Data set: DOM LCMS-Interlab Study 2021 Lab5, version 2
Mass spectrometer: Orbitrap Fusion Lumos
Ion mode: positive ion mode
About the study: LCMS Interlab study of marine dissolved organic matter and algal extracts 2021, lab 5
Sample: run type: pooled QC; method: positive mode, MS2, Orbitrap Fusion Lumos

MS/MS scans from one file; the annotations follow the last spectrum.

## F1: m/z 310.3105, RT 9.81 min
peaks = [(60.0442,170,"C2H6NO+"),(69.0696,136,"C5H9+"),(71.0852,45,"C5H11+"),(72.0441,46,"C3H6NO+"),(83.0852,106,"C6H11+"),(85.1007,42,"C6H13+"),(86.8745,15),(90.9764,154),(97.1008,72,"C7H13+"),(111.1167,29,"C8H15+"),(114.0909,19,"C6H12NO+"),(154.8946,21),(184.8886,27),(198.8838,42),(237.1103,34),(249.0289,15),(267.7428,15),(268.2997,205,"C18H38N+ loss of C2H2O"),(270.8690,41),(288.8788,44),(310.3103,999,"precursor")]
## F2: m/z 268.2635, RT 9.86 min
peaks = [(55.0541,196,"C4H7+"),(57.0697,202,"C4H9+"),(60.0442,194,"C2H6NO+"),(69.0696,313,"C5H9+"),(71.0852,104,"C5H11+"),(83.0852,370,"C6H11+"),(86.0963,36,"C5H12N+"),(86.0995,28),(90.9764,57),(95.0853,34,"C7H11+"),(97.1009,234,"C7H13+"),(98.9838,161),(100.1119,41,"C6H14N+"),(111.1165,157,"C8H15+"),(125.1322,74,"C9H17+"),(128.0142,32),(197.8470,28),(209.2264,38,"C15H29+ loss of C2H5NO"),(226.2528,593,"C15H32N+ loss of C2H2O"),(268.2634,999,"precursor")]
## F3: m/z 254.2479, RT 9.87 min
peaks = [(55.0541,147,"C4H7+"),(57.0697,151,"C4H9+"),(60.0442,240,"C2H6NO+"),(68.9578,24),(69.0696,420,"C5H9+"),(71.0853,74,"C5H11+"),(83.0852,286,"C6H11+"),(85.1010,52,"C6H13+"),(97.1008,139,"C7H13+"),(100.0752,31,"C5H10NO+"),(111.1165,110,"C8H15+"),(125.1324,46,"C9H17+"),(185.8886,52),(189.1051,22),(195.2103,32,"C14H27+ loss of C2H5NO"),(212.2370,616,"C14H30N+ loss of C2H2O"),(243.2264,26),(251.1290,27),(254.2476,999,"precursor")]
## F4: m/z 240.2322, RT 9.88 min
peaks = [(55.0541,303,"C4H7+"),(57.0697,180,"C4H9+"),(58.0650,62,"C3H8N+"),(60.0442,389,"C2H6NO+"),(69.0697,618,"C5H9+"),(71.0852,63,"C5H11+"),(72.0806,43,"C4H10N+"),(83.0853,333,"C6H11+"),(85.1010,97,"C6H13+"),(89.0595,37),(90.9764,116),(97.1009,241,"C7H13+"),(111.1166,222,"C8H15+"),(125.1324,102,"C9H17+"),(134.9618,32),(198.2215,875,"C13H28N+ loss of C2H2O"),(240.2320,999,"precursor")]
## F5: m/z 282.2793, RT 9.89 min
peaks = [(57.0697,138,"C4H9+"),(60.0442,233,"C2H6NO+"),(69.0696,288,"C5H9+"),(71.0853,77,"C5H11+"),(83.0852,194,"C6H11+"),(85.1007,71,"C6H13+"),(90.9763,152),(97.1009,154,"C7H13+"),(111.1166,82,"C8H15+"),(113.9633,42),(134.0962,163),(190.8726,46),(192.8882,42),(207.8865,93),(208.8834,206),(210.8996,42),(213.8887,71),(218.8681,53),(230.9024,38),(231.8998,215),(235.8815,184),(236.8787,164),(240.2683,480,"C16H34N+ loss of C2H2O"),(240.8864,44),(241.8839,144),(258.8980,52),(259.8950,104),(282.2789,999,"precursor")]
## F6: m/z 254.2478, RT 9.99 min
peaks = [(55.0541,206,"C4H7+"),(57.0697,166,"C4H9+"),(58.0650,33,"C3H8N+"),(60.0442,221,"C2H6NO+"),(69.0696,350,"C5H9+"),(71.0853,65,"C5H11+"),(77.0406,20),(78.9566,19),(83.0852,262,"C6H11+"),(85.1010,40,"C6H13+"),(88.9419,19),(97.1009,158,"C7H13+"),(99.1166,21),(111.1165,83,"C8H15+"),(125.1323,55,"C9H17+"),(185.8889,49),(190.7779,21),(195.2103,25,"C14H27+ loss of C2H5NO"),(212.2370,603,"C14H30N+ loss of C2H2O"),(254.2476,999,"precursor")]
## F7: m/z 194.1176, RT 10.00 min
peaks = [(58.0650,204,"C3H8N+"),(107.0489,143,"C7H7O+ loss of C4H9NO"),(107.9596,21),(108.9607,35),(135.0439,999,"C8H7O2+ loss of C3H9N"),(135.0917,29),(149.0595,39),(194.1175,768,"precursor")]
## F8: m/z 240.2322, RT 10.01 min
peaks = [(55.0541,218,"C4H7+"),(57.0697,134,"C4H9+"),(58.0650,40,"C3H8N+"),(60.0442,278,"C2H6NO+"),(69.0696,497,"C5H9+"),(71.0854,63,"C5H11+"),(83.0852,350,"C6H11+"),(85.1009,96,"C6H13+"),(90.9764,49),(97.1009,195,"C7H13+"),(100.1118,46,"C6H14N+"),(111.1166,167,"C8H15+"),(125.1322,41,"C9H17+"),(132.0992,32),(133.8319,25),(158.1539,56,"C9H20NO+ loss of C6H10"),(181.0612,28),(181.1950,49,"C13H25+ loss of C2H5NO"),(198.2214,730,"C13H28N+ loss of C2H2O"),(240.2319,999,"precursor")]
## F9: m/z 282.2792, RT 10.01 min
peaks = [(57.0697,148,"C4H9+"),(60.0442,257,"C2H6NO+"),(69.0696,310,"C5H9+"),(71.0853,122,"C5H11+"),(83.0852,309,"C6H11+"),(85.1009,82,"C6H13+"),(90.9764,159),(97.1010,148,"C7H13+"),(111.1164,98,"C8H15+"),(113.9633,40),(116.9718,40),(134.0963,157),(190.8725,80),(207.8862,116),(208.8833,168),(213.8884,90),(217.8707,47),(218.8680,89),(230.9028,45),(231.8997,265),(235.8815,227),(236.8790,193),(240.2683,525,"C16H34N+ loss of C2H2O"),(240.8871,45),(241.8839,163),(258.8980,45),(259.8961,131),(282.2790,999,"precursor")]
## F10: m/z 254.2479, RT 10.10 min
peaks = [(55.0541,166,"C4H7+"),(57.0697,147,"C4H9+"),(58.0650,24,"C3H8N+"),(60.0442,245,"C2H6NO+"),(69.0696,361,"C5H9+"),(71.0852,59,"C5H11+"),(72.0806,22,"C4H10N+"),(76.0904,17),(83.0852,283,"C6H11+"),(84.8720,16),(85.1009,62,"C6H13+"),(86.0961,24,"C5H12N+"),(97.1009,164,"C7H13+"),(111.1166,99,"C8H15+"),(122.1234,19),(125.1323,49,"C9H17+"),(185.8890,37),(195.9162,18),(212.2370,502,"C14H30N+ loss of C2H2O"),(254.2476,999,"precursor")]
## F11: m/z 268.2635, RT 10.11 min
peaks = [(55.0541,188,"C4H7+"),(57.0697,196,"C4H9+"),(58.0650,26,"C3H8N+"),(60.0442,220,"C2H6NO+"),(69.0696,359,"C5H9+"),(71.0852,108,"C5H11+"),(83.0852,355,"C6H11+"),(85.1008,90,"C6H13+"),(90.9763,158),(97.1008,200,"C7H13+"),(110.0682,33),(111.1166,120,"C8H15+"),(125.1323,57,"C9H17+"),(139.1478,33,"C10H19+"),(145.9524,29),(200.8621,46),(226.2527,607,"C15H32N+ loss of C2H2O"),(232.7938,27),(268.2634,999,"precursor")]
## F12: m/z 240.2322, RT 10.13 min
peaks = [(55.0542,259,"C4H7+"),(57.0698,142,"C4H9+"),(60.0443,291,"C2H6NO+"),(61.0453,22),(69.0697,493,"C5H9+"),(71.0854,48,"C5H11+"),(72.0443,30,"C3H6NO+"),(83.0853,310,"C6H11+"),(85.1009,87,"C6H13+"),(89.0594,33),(90.9765,98),(97.0640,25),(97.1010,217,"C7H13+"),(100.1118,27,"C6H14N+"),(111.1167,175,"C8H15+"),(125.1325,43,"C9H17+"),(158.1535,31),(188.1056,25),(198.2215,797,"C13H28N+ loss of C2H2O"),(240.2321,999,"precursor")]
## F13: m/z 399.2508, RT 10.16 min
peaks = [(83.0855,247,"C6H11+"),(98.9841,125,"H4O4P+"),(101.0961,300,"C6H13O+"),(124.9999,51,"C2H6O4P+"),(143.0104,145,"C2H8O5P+"),(199.0732,999,"C6H16O5P+"),(225.0887,23,"C8H18O5P+"),(243.0993,34,"C8H20O6P+"),(299.1619,569,"C12H28O6P+"),(399.2507,142,"precursor")]
## F14: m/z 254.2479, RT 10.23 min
peaks = [(55.0542,189,"C4H7+"),(57.0699,131,"C4H9+"),(60.0443,214,"C2H6NO+"),(69.0698,320,"C5H9+"),(71.0854,67,"C5H11+"),(83.0854,237,"C6H11+"),(85.1010,68,"C6H13+"),(86.0962,27,"C5H12N+"),(87.0438,16),(95.0854,19),(97.1010,170,"C7H13+"),(102.1276,29,"C6H16N+"),(111.1168,82,"C8H15+"),(125.1322,51,"C9H17+"),(128.1431,15),(168.1420,17),(185.8889,58),(195.2107,27,"C14H27+ loss of C2H5NO"),(212.2372,578,"C14H30N+ loss of C2H2O"),(254.2477,999,"precursor")]
## F15: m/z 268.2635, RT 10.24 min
peaks = [(55.0541,144,"C4H7+"),(57.0697,149,"C4H9+"),(60.0442,289,"C2H6NO+"),(64.9410,30),(69.0696,454,"C5H9+"),(71.0852,111,"C5H11+"),(83.0852,441,"C6H11+"),(85.1008,69,"C6H13+"),(90.9763,244),(97.1008,224,"C7H13+"),(100.1119,37,"C6H14N+"),(111.1165,148,"C8H15+"),(125.1324,71,"C9H17+"),(158.9641,40),(172.9773,47),(200.8627,56),(216.9603,28),(226.2525,626,"C15H32N+ loss of C2H2O"),(268.2632,999,"precursor")]
## F16: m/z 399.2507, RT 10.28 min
peaks = [(80.9477,34),(82.9447,28),(83.0853,228,"C6H11+"),(90.9765,100),(98.9840,110,"H4O4P+"),(101.0960,313,"C6H13O+"),(115.9640,114),(117.9593,127),(124.9998,51,"C2H6O4P+"),(133.9747,86),(135.9700,57),(143.0103,137,"C2H8O5P+"),(156.9905,35),(158.9861,40),(182.8945,26),(199.0729,999,"C6H16O5P+"),(210.9124,25),(243.0994,26),(299.1616,551,"C12H28O6P+"),(330.8192,71),(334.8253,44),(335.8215,75),(352.8349,26),(353.8082,21),(353.8333,76),(357.8406,24),(358.8375,42),(399.2504,152,"precursor")]
## F17: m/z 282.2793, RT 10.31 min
peaks = [(57.0697,133,"C4H9+"),(60.0442,239,"C2H6NO+"),(69.0696,333,"C5H9+"),(71.0852,108,"C5H11+"),(83.0851,267,"C6H11+"),(85.1009,54,"C6H13+"),(90.9764,147),(97.1008,135,"C7H13+"),(111.1165,95,"C8H15+"),(116.9716,43),(125.1322,32,"C9H17+"),(134.0962,147),(207.8864,113),(208.8835,149),(217.8707,62),(218.8676,32),(225.8972,44),(226.9001,37),(230.9023,81),(231.8999,116),(235.8813,179),(236.8793,119),(240.2682,484,"C16H34N+ loss of C2H2O"),(240.8865,58),(241.8843,95),(258.8974,64),(259.8950,69),(282.2789,999,"precursor")]
## F18: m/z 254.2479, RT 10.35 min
peaks = [(55.0541,215,"C4H7+"),(57.0698,153,"C4H9+"),(60.0443,336,"C2H6NO+"),(69.0697,463,"C5H9+"),(71.0853,67,"C5H11+"),(72.0807,26),(83.0853,329,"C6H11+"),(85.1010,44,"C6H13+"),(87.0439,20),(97.1009,234,"C7H13+"),(100.0754,22),(104.0926,21),(111.1167,148,"C8H15+"),(125.1322,39,"C9H17+"),(185.8891,57),(186.8867,22),(189.0254,21),(195.2111,23),(212.2371,675,"C14H30N+ loss of C2H2O"),(254.2476,999,"precursor")]
## F19: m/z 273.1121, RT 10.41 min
peaks = [(57.0697,52,"C4H9+"),(89.0596,56),(140.8136,47),(146.9118,55),(155.0701,168,"C8H11O3+"),(157.1116,48),(163.0466,47),(172.0804,57),(181.0644,53,"C13H9O+ loss of C3H8O3"),(198.0676,132,"C13H10O2+•"),(213.0910,146,"C14H13O2+ loss of C2H4O2"),(226.0625,71,"C14H10O3+•"),(236.2018,46),(241.0856,435,"C15H13O3+ loss of CH4O"),(243.0649,55,"C14H11O4+ loss of C2H6"),(255.1022,66),(265.1692,46),(273.1119,999,"precursor")]
## F20: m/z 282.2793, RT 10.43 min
peaks = [(57.0697,147,"C4H9+"),(60.0442,160,"C2H6NO+"),(69.0696,228,"C5H9+"),(71.0852,84,"C5H11+"),(72.0442,23,"C3H6NO+"),(83.0852,202,"C6H11+"),(85.1009,63,"C6H13+"),(90.9764,134),(97.1009,164,"C7H13+"),(111.1165,66,"C8H15+"),(115.9637,25),(116.9716,52),(134.0961,119),(200.1438,24),(207.8864,61),(208.8819,48),(211.1354,34),(218.8680,26),(224.8427,24),(231.8996,45),(235.8813,128),(236.8788,67),(240.2682,451,"C16H34N+ loss of C2H2O"),(240.8870,54),(241.8845,47),(258.8980,46),(259.8996,56),(282.2790,999,"precursor")]

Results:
F1 (310.3105): Ion formula C20H40NO+; adduct and structure open.
Candidates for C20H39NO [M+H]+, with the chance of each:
  30% N-[(Z)-octadec-9-enyl]acetamide, CCCCCCCCC=CCCCCCCCCNC(C)=O
  70% not listed
F2 (268.2635): Best ion formula, uncertain: C17H34NO+.
F3 (254.2479): C16H32NO+; most likely C16H31NO as [M+H]+. No structure assigned.
F4 (240.2322): Ion formula C15H30NO+; adduct and structure open.
F5 (282.2793): Ion formula C18H36NO+; adduct and structure open.
Candidates, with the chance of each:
  9% CCCCCCC=CCCCCCCCCNC(C)=O as [M+H]+ (in silico)
  3% N-[(2S,3R)-3-hydroxyhexadecan-2-yl]acetamide, CCCCCCCCCCCCCC(O)C(C)NC(C)=O as [M+H-H2O]+
  88% not listed
F6 (254.2478): Ion formula C16H32NO+; adduct and structure open.
F7 (194.1176): C11H16NO2+; most likely C11H16NO2 as [M]+. No structure assigned.
Candidates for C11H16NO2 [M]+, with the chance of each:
  57% (4-carboxyphenyl)methyl-trimethylazanium, C[N+](C)(C)Cc1ccc(C(=O)O)cc1
  6% (3-carboxyphenyl)methyl-trimethylazanium, C[N+](C)(C)Cc1cccc(C(=O)O)c1
  37% not listed
F8 (240.2322): Ion formula C15H30NO+; adduct and structure open.
F9 (282.2792): Ion formula C18H36NO+; adduct and structure open.
Candidates, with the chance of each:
  9% CCCCCCC=CCCCCCCCCNC(C)=O as [M+H]+ (in silico)
  3% N-[(2S,3R)-3-hydroxyhexadecan-2-yl]acetamide, CCCCCCCCCCCCCC(O)C(C)NC(C)=O as [M+H-H2O]+
  88% not listed
F10 (254.2479): Ion formula C16H32NO+; adduct and structure open.
F11 (268.2635): Best ion formula, uncertain: C17H34NO+.
F12 (240.2322): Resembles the [M+H-H2O]+ spectrum of N-(10-hydroxy-10-methylundecyl)acetamide (CC(=O)NCCCCCCCCCC(C)(C)O, m/z 226.2165); the precursor differs by +CH2. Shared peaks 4, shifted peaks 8. Ion formula C15H30NO+. Suggests one more CH2 (methylated form or homolog). Treat the relationship as a lead only.
F13 (399.2508): C18H39O7P, seen as [M+H]+. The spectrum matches Tri(butoxyethyl)phosphate, CCCCOCCOP(=O)(OCCOCCCC)OCCOCCCC (MSI level 2). Isomers are not excluded.
F14 (254.2479): Ion formula C16H32NO+; adduct and structure open.
F15 (268.2635): Best ion formula, uncertain: C17H34NO+.
F16 (399.2507): Tri(butoxyethyl)phosphate, CCCCOCCOP(=O)(OCCOCCCC)OCCOCCCC; C18H39O7P, [M+H]+. No standard was run.
Candidates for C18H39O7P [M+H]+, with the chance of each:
  91% Tri(butoxyethyl)phosphate, CCCCOCCOP(=O)(OCCOCCCC)OCCOCCCC
  9% not listed
F17 (282.2793): Ion formula C18H36NO+; adduct and structure open.
Candidates, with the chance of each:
  9% CCCCCCC=CCCCCCCCCNC(C)=O as [M+H]+ (in silico)
  3% N-[(2S,3R)-3-hydroxyhexadecan-2-yl]acetamide, CCCCCCCCCCCCCC(O)C(C)NC(C)=O as [M+H-H2O]+
  88% not listed
F18 (254.2479): C16H32NO+; most likely C16H31NO as [M+H]+. No structure assigned.
F19 (273.1121): Ion formula C16H17O4+; adduct and structure open.
F20 (282.2793): Ion formula C18H36NO+; adduct and structure open.
Candidates, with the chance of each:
  9% CCCCCCC=CCCCCCCCCNC(C)=O as [M+H]+ (in silico)
  3% N-[(2S,3R)-3-hydroxyhexadecan-2-yl]acetamide, CCCCCCCCCCCCCC(O)C(C)NC(C)=O as [M+H-H2O]+
  88% not listed
